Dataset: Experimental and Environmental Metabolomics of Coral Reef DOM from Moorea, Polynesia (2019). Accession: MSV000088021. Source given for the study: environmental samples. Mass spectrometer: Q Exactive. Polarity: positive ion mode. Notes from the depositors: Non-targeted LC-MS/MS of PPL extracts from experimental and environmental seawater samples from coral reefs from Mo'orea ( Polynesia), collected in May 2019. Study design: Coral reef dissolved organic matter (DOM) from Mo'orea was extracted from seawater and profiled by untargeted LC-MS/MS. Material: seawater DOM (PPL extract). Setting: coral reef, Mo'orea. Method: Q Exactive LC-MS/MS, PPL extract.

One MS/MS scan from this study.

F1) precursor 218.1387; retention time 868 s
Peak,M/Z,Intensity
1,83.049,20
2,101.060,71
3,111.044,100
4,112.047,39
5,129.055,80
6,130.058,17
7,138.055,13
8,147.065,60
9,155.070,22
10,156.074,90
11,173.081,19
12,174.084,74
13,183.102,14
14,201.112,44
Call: Composition C10H20NO4+; not identified further.
Fragment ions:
m/z 201.112 C10H17O4+
m/z 183.102 C10H15O3+
m/z 173.081 C8H13O4+
m/z 155.070 C8H11O3+
m/z 147.065 C6H11O4+
m/z 129.055 C6H9O3+
m/z 111.044 C6H7O2+
m/z 101.060 C5H9O2+
m/z 83.049 C5H7O+
